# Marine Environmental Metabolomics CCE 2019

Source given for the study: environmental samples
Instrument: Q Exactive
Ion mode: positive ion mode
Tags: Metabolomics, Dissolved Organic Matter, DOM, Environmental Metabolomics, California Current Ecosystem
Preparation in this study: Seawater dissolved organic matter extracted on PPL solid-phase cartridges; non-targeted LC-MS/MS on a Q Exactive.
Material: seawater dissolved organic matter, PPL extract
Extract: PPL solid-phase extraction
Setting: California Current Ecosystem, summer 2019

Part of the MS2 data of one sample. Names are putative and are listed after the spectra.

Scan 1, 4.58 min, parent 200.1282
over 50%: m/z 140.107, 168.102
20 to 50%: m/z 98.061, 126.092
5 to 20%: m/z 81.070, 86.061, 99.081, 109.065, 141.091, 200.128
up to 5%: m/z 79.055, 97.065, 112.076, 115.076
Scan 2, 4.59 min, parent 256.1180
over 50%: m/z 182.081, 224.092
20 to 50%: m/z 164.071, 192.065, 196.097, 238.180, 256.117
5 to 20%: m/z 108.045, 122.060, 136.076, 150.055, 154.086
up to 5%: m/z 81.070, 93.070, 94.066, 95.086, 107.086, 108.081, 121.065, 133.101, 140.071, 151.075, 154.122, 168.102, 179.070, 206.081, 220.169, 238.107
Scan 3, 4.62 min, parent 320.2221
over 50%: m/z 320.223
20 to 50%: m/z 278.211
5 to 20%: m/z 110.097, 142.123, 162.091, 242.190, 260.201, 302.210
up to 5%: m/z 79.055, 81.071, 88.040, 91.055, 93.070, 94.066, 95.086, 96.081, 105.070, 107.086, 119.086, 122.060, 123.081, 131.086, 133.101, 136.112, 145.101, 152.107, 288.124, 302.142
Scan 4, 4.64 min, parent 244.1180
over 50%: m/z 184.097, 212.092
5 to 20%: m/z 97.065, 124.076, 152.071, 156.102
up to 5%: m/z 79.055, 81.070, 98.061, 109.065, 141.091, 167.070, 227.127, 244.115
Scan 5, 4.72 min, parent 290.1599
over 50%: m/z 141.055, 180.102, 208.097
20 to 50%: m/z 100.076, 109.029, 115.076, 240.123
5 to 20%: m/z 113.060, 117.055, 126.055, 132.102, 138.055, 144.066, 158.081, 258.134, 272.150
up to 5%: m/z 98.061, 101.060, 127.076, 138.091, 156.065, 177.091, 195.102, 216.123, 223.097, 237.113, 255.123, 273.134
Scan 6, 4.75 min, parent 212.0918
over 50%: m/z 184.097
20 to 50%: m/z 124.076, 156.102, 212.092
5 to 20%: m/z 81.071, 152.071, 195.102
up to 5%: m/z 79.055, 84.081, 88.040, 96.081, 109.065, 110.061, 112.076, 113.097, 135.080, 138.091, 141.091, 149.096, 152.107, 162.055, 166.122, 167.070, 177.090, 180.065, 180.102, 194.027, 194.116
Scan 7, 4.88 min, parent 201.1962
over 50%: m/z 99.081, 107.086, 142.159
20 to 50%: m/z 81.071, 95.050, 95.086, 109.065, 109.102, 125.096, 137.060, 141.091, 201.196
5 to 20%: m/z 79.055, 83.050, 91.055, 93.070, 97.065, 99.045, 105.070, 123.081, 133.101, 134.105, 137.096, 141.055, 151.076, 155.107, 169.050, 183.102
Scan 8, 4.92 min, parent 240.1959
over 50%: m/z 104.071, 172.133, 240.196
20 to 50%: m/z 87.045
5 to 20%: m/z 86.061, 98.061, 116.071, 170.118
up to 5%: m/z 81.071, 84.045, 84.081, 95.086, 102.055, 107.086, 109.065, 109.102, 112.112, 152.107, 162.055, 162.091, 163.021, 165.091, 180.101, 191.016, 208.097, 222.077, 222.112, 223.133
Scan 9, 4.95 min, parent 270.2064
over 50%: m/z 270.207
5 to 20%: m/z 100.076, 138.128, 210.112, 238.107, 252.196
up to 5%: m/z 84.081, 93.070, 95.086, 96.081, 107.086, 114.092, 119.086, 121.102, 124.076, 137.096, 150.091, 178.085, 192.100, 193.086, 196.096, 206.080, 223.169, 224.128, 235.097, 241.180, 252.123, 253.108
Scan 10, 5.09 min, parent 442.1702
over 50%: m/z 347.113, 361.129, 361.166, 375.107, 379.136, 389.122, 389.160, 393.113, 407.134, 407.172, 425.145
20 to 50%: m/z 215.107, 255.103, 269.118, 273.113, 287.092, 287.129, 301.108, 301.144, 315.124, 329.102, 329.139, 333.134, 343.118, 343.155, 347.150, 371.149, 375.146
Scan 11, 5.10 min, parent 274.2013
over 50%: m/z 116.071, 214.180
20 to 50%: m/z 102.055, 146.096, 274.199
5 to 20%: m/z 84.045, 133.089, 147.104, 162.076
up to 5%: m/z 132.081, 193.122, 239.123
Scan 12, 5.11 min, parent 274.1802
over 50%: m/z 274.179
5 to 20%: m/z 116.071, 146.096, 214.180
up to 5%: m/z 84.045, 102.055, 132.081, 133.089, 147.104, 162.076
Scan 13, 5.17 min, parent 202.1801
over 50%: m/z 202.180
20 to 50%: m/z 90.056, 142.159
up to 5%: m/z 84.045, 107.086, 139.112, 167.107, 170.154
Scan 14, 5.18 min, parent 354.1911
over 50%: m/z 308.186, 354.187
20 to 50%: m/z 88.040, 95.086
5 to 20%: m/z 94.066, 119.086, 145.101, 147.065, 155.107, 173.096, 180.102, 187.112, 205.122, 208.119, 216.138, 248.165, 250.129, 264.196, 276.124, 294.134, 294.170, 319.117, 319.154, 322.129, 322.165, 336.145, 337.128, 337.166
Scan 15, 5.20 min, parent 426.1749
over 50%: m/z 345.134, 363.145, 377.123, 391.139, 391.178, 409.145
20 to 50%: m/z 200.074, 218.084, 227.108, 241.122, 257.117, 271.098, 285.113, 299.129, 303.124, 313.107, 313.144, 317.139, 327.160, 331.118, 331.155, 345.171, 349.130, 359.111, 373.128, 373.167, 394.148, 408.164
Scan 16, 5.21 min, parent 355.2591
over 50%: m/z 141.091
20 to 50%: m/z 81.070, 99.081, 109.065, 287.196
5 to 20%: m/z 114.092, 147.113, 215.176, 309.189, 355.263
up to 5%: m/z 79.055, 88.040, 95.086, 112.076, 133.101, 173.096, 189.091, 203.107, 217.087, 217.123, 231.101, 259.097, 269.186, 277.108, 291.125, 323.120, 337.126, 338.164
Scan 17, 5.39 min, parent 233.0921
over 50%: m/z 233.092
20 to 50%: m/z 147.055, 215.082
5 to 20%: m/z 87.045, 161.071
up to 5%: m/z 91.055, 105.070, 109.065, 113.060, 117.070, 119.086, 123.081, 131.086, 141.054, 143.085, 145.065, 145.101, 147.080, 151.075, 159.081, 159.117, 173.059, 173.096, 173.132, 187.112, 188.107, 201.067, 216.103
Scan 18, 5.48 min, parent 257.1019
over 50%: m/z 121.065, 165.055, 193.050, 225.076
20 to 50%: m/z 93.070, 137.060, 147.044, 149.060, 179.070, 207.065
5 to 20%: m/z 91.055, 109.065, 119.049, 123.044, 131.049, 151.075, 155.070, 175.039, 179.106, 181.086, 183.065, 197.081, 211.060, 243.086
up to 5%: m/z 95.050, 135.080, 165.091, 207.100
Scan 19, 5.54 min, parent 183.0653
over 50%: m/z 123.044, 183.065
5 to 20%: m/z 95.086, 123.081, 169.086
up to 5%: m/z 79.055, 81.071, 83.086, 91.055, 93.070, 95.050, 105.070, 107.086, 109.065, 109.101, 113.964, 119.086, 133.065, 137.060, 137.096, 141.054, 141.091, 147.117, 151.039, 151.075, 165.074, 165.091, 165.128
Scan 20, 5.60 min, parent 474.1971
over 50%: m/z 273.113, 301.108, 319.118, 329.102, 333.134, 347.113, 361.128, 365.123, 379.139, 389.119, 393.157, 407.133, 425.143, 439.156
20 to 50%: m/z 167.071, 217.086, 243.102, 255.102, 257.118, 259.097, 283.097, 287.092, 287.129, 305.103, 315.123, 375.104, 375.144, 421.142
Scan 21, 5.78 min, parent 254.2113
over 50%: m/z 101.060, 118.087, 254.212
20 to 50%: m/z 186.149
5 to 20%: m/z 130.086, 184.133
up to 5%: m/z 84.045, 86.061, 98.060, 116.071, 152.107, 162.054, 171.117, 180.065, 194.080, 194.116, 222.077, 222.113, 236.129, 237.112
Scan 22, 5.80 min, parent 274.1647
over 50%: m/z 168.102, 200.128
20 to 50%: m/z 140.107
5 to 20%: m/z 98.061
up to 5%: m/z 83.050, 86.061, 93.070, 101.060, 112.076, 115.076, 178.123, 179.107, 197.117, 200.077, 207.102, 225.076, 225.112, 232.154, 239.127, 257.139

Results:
1 (200.1282): Composition C10H18NO3+; not identified further. Estimated probability 1.00.
Peak formulas, by exact mass: 81.070: C6H9+ (C4H9NO3 lost); 86.061: C4H8NO+ (C6H10O2 lost); 98.061: C5H8NO+ (C5H10O2 lost); 99.081: C6H11O+ (C4H7NO2 lost); 109.065: C7H9O+ (C3H9NO2 lost); 126.092: C7H12NO+ (C3H6O2 lost); 140.107: C8H14NO+ (C2H4O2 lost); 141.091: C8H13O2+ (C2H5NO lost); 168.102: C9H14NO2+ (CH4O lost); 200.128: C10H18NO3+ (precursor)
2 (256.1180): C12H18NO5+; most likely C12H17NO5 as [M+H]+. No structure assigned.
Ranked candidates for C12H17NO5 [M+H]+: COC(=O)CCC1(C)C=C(CC(=O)OC)NC1=O 0.08; COC(=O)C=C1CNC(=O)C1(C)CCC(=O)OC 0.06; COC(=O)CCC1C(=O)NC2(C)OC(=O)CC12C 0.04; not listed 0.82
Peak formulas, by exact mass: 93.070: C7H9+ (C5H9NO5 lost); 108.045: C6H6NO+ (C6H12O4 lost); 122.060: C7H8NO+ (C5H10O4 lost); 136.076: C8H10NO+ (C4H8O4 lost); 150.055: C8H8NO2+ (C4H10O3 lost); 154.086: C8H12NO2+ (C4H6O3 lost); 164.071: C9H10NO2+ (C3H8O3 lost); 182.081: C9H12NO3+ (C3H6O2 lost); 192.065: C10H10NO3+ (C2H8O2 lost); 196.097: C10H14NO3+ (C2H4O2 lost); 224.092: C11H14NO4+ (CH4O lost); 256.117: C12H18NO5+ (precursor)
3 (320.2221): Composition C19H30NO3+; not identified further.
Peak formulas, by exact mass: 79.055: C6H7+; 81.071: C6H9+; 88.040: C3H6NO2+; 91.055: C7H7+; 93.070: C7H9+; 94.066: C6H8N+; 95.086: C7H11+; 96.081: C6H10N+; 105.070: C8H9+; 107.086: C8H11+; 110.097: C7H12N+; 119.086: C9H11+; 122.060: C7H8NO+ (C12H22O2 lost); 123.081: C8H11O+ (C11H19NO2 lost); 131.086: C10H11+ (C9H19NO3 lost); 133.101: C10H13+ (C9H17NO3 lost); 136.112: C9H14N+ (C10H16O3 lost); 142.123: C8H16NO+ (C11H14O2 lost); 145.101: C11H13+ (C8H17NO3 lost); 152.107: C9H14NO+ (C10H16O2 lost); 162.091: C10H12NO+ (C9H18O2 lost); 242.190: C17H24N+ (C2H6O3 lost); 260.201: C17H26NO+ (C2H4O2 lost); 278.211: C17H28NO2+ (C2H2O lost); 320.223: C19H30NO3+ (precursor)
4 (244.1180): Composition C11H18NO5+; not identified further. Estimated probability 1.00.
Peak formulas, by exact mass: 97.065: C6H9O+ (C5H9NO4 lost); 124.076: C7H10NO+ (C4H8O4 lost); 152.071: C8H10NO2+ (C3H8O3 lost); 156.102: C8H14NO2+ (C3H4O3 lost); 184.097: C9H14NO3+ (C2H4O2 lost); 212.092: C10H14NO4+ (CH4O lost)
5 (290.1599): C13H24NO6+; most likely C13H23NO6 as [M+H]+. No structure assigned.
Peak formulas, by exact mass: 98.061: C5H8NO+ (C8H16O5 lost); 100.076: C5H10NO+ (C8H14O5 lost); 109.029: C6H5O2+ (C7H19NO4 lost); 113.060: C6H9O2+ (C7H15NO4 lost); 115.076: C6H11O2+ (C7H13NO4 lost); 117.055: C5H9O3+ (C8H15NO3 lost); 126.055: C6H8NO2+ (C7H16O4 lost); 132.102: C6H14NO2+ (C7H10O4 lost); 138.055: C7H8NO2+ (C6H16O4 lost); 141.055: C7H9O3+ (C6H15NO3 lost); 144.066: C6H10NO3+ (C7H14O3 lost); 158.081: C7H12NO3+ (C6H12O3 lost); 180.102: C10H14NO2+ (C3H10O4 lost); 208.097: C11H14NO3+ (C2H10O3 lost); 237.113: C13H17O4+ (2 H2O + NH3 lost); 240.123: C12H18NO4+ (CH6O2 lost); 255.123: C13H19O5+ (H2O + NH3 lost); 258.134: C12H20NO5+ (CH4O lost); 272.150: C13H22NO5+ (H2O lost); 273.134: C13H21O6+ (NH3 lost)
6 (212.0918): Composition C10H14NO4+; not identified further. Estimated probability 0.99.
Peak formulas, by exact mass: 81.071: C6H9+ (C4H5NO4 lost); 84.081: C5H10N+ (C5H4O4 lost); 109.065: C7H9O+ (C3H5NO3 lost); 124.076: C7H10NO+ (C3H4O3 lost); 141.091: C8H13O2+ (C2HNO2 lost); 152.071: C8H10NO2+ (C2H4O2 lost); 156.102: C8H14NO2+ (C2O2 lost); 184.097: C9H14NO3+ (CO lost); 212.092: C10H14NO4+ (precursor)
7 (201.1962): C11H25N2O+; most likely C11H24N2O as [M+H]+. No structure assigned.
Peak formulas, by exact mass: 79.055: C6H7+ (C5H18N2O lost); 81.071: C6H9+ (C5H16N2O lost); 83.050: C5H7O+ (C6H18N2 lost); 91.055: C7H7+ (C4H18N2O lost); 93.070: C7H9+ (C4H16N2O lost); 95.050: C6H7O+ (C5H18N2 lost); 95.086: C7H11+ (C4H14N2O lost); 97.065: C6H9O+ (C5H16N2 lost); 99.081: C6H11O+ (C5H14N2 lost); 105.070: C8H9+ (C3H16N2O lost); 107.086: C8H11+ (C3H14N2O lost); 109.065: C7H9O+ (C4H16N2 lost); 109.102: C8H13+ (C3H12N2O lost); 142.159: C9H20N+ (C2H5NO lost); 201.196: C11H25N2O+ (precursor)
8 (240.1959): C14H26NO2+; most likely C14H25NO2 as [M+H]+. No structure assigned. Estimated probability 0.92.
Ranked candidates for C14H25NO2 [M+H]+: CC(C)=CCN(CC=C(C)C)CCCC(=O)O (in silico) 0.11; not listed 0.89
Peak formulas, by exact mass: 86.061: C4H8NO+ (C10H18O lost); 87.045: C4H7O2+ (C10H19N lost); 98.061: C5H8NO+ (C9H18O lost); 104.071: C4H10NO2+ (C10H16 lost); 116.071: C5H10NO2+ (C9H16 lost); 170.118: C9H16NO2+ (C5H10 lost); 172.133: C9H18NO2+ (C5H8 lost); 240.196: C14H26NO2+ (precursor)
9 (270.2064): Composition C15H28NO3+; not identified further.
Peak formulas, by exact mass: 84.081: C5H10N+ (C10H18O3 lost); 93.070: C7H9+ (C8H19NO3 lost); 95.086: C7H11+ (C8H17NO3 lost); 96.081: C6H10N+ (C9H18O3 lost); 100.076: C5H10NO+ (C10H18O2 lost); 107.086: C8H11+ (C7H17NO3 lost); 114.092: C6H12NO+ (C9H16O2 lost); 119.086: C9H11+ (C6H17NO3 lost); 121.102: C9H13+ (C6H15NO3 lost); 124.076: C7H10NO+ (C8H18O2 lost); 137.096: C9H13O+ (C6H15NO2 lost); 138.128: C9H16N+ (C6H12O3 lost); 223.169: C14H23O2+ (CH5NO lost); 241.180: C14H25O3+ (CH3N lost); 252.196: C15H26NO2+ (H2O lost); 270.207: C15H28NO3+ (precursor)
10 (442.1702): Composition C20H28NO10+; not identified further.
Peak formulas, by exact mass: 215.107: C14H15O2+; 269.118: C17H17O3+ (C3H11NO7 lost); 273.113: C16H17O4+ (C4H11NO6 lost); 287.129: C17H19O4+ (C3H9NO6 lost); 301.108: C17H17O5+ (C3H11NO5 lost); 301.144: C18H21O4+ (C2H7NO6 lost); 315.124: C18H19O5+ (C2H9NO5 lost); 329.102: C18H17O6+ (C2H11NO4 lost); 329.139: C19H21O5+ (CH7NO5 lost); 333.134: C18H21O6+ (C2H7NO4 lost); 343.118: C19H19O6+ (CH9NO4 lost); 347.113: C18H19O7+ (C2H9NO3 lost); 347.150: C19H23O6+ (CH5NO4 lost); 361.129: C19H21O7+ (CH7NO3 lost); 375.107: C19H19O8+ (CH9NO2 lost); 407.134: C20H23O9+ (H2O + NH3 lost); 425.145: C20H25O10+ (NH3 lost)
11 (274.2013): Composition C14H28NO4+; not identified further. Estimated probability 1.00.
Peak formulas, by exact mass: 84.045: C4H6NO+ (C10H22O3 lost); 102.055: C4H8NO2+ (C10H20O2 lost); 116.071: C5H10NO2+ (C9H18O2 lost); 146.096: C10H12N+ (C4H16O4 lost); 162.076: C6H12NO4+ (C8H16 lost); 214.180: C12H24NO2+ (C2H4O2 lost); 274.199: C14H28NO4+ (precursor)
12 (274.1802): No confident match or formula.
13 (202.1801): Composition C11H24NO2+; not identified further. Estimated probability 1.00.
Peak formulas, by exact mass: 90.056: C3H8NO2+ (C8H16 lost); 142.159: C9H20N+ (C2H4O2 lost); 202.180: C11H24NO2+ (precursor)
14 (354.1911): Not annotated.
15 (426.1749): Composition C20H28NO9+; not identified further. Estimated probability 1.00.
Peak formulas, by exact mass: 227.108: C15H15O2+ (C5H13NO7 lost); 241.122: C16H17O2+ (C4H11NO7 lost); 257.117: C16H17O3+ (C4H11NO6 lost); 285.113: C17H17O4+ (C3H11NO5 lost); 299.129: C18H19O4+ (C2H9NO5 lost); 303.124: C17H19O5+ (C3H9NO4 lost); 313.107: C18H17O5+ (C2H11NO4 lost); 313.144: C19H21O4+ (CH7NO5 lost); 317.139: C18H21O5+ (C2H7NO4 lost); 331.118: C18H19O6+ (C2H9NO3 lost); 331.155: C19H23O5+ (CH5NO4 lost); 345.134: C19H21O6+ (CH7NO3 lost); 349.130: C18H21O7+ (C2H7NO2 lost); 363.145: C19H23O7+ (CH5NO2 lost); 373.128: C20H21O7+ (2 H2O + NH3 lost); 377.123: C19H21O8+ (CH7NO lost); 391.139: C20H23O8+ (H2O + NH3 lost)
16 (355.2591): C19H35N2O4+; most likely C19H34N2O4 as [M+H]+. No structure assigned.
Peak formulas, by exact mass: 79.055: C6H7+; 81.070: C6H9+; 88.040: C3H6NO2+; 99.081: C6H11O+; 109.065: C7H9O+; 112.076: C6H10NO+; 114.092: C6H12NO+; 141.091: C8H13O2+; 147.113: C6H15N2O2+; 215.176: C11H23N2O2+ (C8H12O2 lost); 287.196: C14H27N2O4+ (C5H8 lost); 355.263: C19H35N2O4+ (precursor)
17 (233.0921): C12H13N2O3+; most likely C12H12N2O3 as [M+H]+. No structure assigned. Estimated probability 0.96.
Peak formulas, by exact mass: 87.045: C4H7O2+ (C8H6N2O lost); 131.086: C10H11+ (C2H2N2O3 lost); 145.101: C11H13+ (CN2O3 lost); 147.055: C8H7N2O+ (C4H6O2 lost); 161.071: C9H9N2O+ (C3H4O2 lost); 201.067: C11H9N2O2+ (CH4O lost); 215.082: C12H11N2O2+ (H2O lost); 233.092: C12H13N2O3+ (precursor)
18 (257.1019): C12H17O6+; most likely C12H16O6 as [M+H]+. No structure assigned.
Peak formulas, by exact mass: 91.055: C7H7+ (C5H10O6 lost); 93.070: C7H9+ (C5H8O6 lost); 95.050: C6H7O+ (C6H10O5 lost); 109.065: C7H9O+ (C5H8O5 lost); 119.049: C8H7O+ (C4H10O5 lost); 121.065: C8H9O+ (C4H8O5 lost); 123.044: C7H7O2+ (C5H10O4 lost); 131.049: C9H7O+ (C3H10O5 lost); 137.060: C8H9O2+ (C4H8O4 lost); 147.044: C9H7O2+ (C3H10O4 lost); 149.060: C9H9O2+ (C3H8O4 lost); 151.075: C9H11O2+ (C3H6O4 lost); 155.070: C8H11O3+ (C4H6O3 lost); 165.055: C9H9O3+ (C3H8O3 lost); 175.039: C10H7O3+ (C2H10O3 lost); 179.070: C10H11O3+ (C2H6O3 lost); 179.106: C11H15O2+ (CH2O4 lost); 181.086: C10H13O3+ (C2H4O3 lost); 183.065: C9H11O4+ (C3H6O2 lost); 193.050: C10H9O4+ (C2H8O2 lost); 197.081: C10H13O4+ (C2H4O2 lost); 207.065: C11H11O4+ (CH6O2 lost); 211.060: C10H11O5+ (C2H6O lost); 225.076: C11H13O5+ (CH4O lost); 243.086: C11H15O6+ (CH2 lost)
19 (183.0653): Composition C9H11O4+; not identified further.
Peak formulas, by exact mass: 83.086: C6H11+ (C3O4 lost); 95.050: C6H7O+ (C3H4O3 lost); 95.086: C7H11+ (C2O4 lost); 105.070: C8H9+ (CH2O4 lost); 109.065: C7H9O+ (C2H2O3 lost); 123.044: C7H7O2+ (C2H4O2 lost); 183.065: C9H11O4+ (precursor)
20 (474.1971): C21H32NO11+; most likely C21H28O11 as [M+NH4]+. No structure assigned.
Peak formulas, by exact mass: 167.071: C9H11O3+; 217.086: C13H13O3+; 243.102: C15H15O3+; 255.102: C16H15O3+; 257.118: C16H17O3+; 259.097: C15H15O4+; 315.123: C18H19O5+ (C3H13NO6 lost); 329.102: C18H17O6+ (C3H15NO5 lost); 333.134: C18H21O6+ (C3H11NO5 lost); 347.113: C18H19O7+ (C3H13NO4 lost); 361.128: C19H21O7+ (C2H11NO4 lost); 365.123: C18H21O8+ (C3H11NO3 lost); 375.144: C20H23O7+ (CH9NO4 lost); 379.139: C19H23O8+ (C2H9NO3 lost); 393.157: C20H25O8+ (CH7NO3 lost)
21 (254.2113): Composition C15H28NO2+; not identified further.
Peak formulas, by exact mass: 101.060: C5H9O2+ (C10H19N lost); 118.087: C5H12NO2+ (C10H16 lost); 130.086: C6H12NO2+ (C9H16 lost); 184.133: C10H18NO2+ (C5H10 lost); 186.149: C10H20NO2+ (C5H8 lost); 254.212: C15H28NO2+ (precursor)
22 (274.1647): Composition C13H24NO5+; not identified further. Estimated probability 1.00.
Peak formulas, by exact mass: 98.061: C5H8NO+ (C8H16O4 lost); 112.076: C6H10NO+ (C7H14O4 lost); 115.076: C6H11O2+ (C7H13NO3 lost); 140.107: C8H14NO+ (C5H10O4 lost); 168.102: C9H14NO2+ (C4H10O3 lost); 200.128: C10H18NO3+ (C3H6O2 lost)
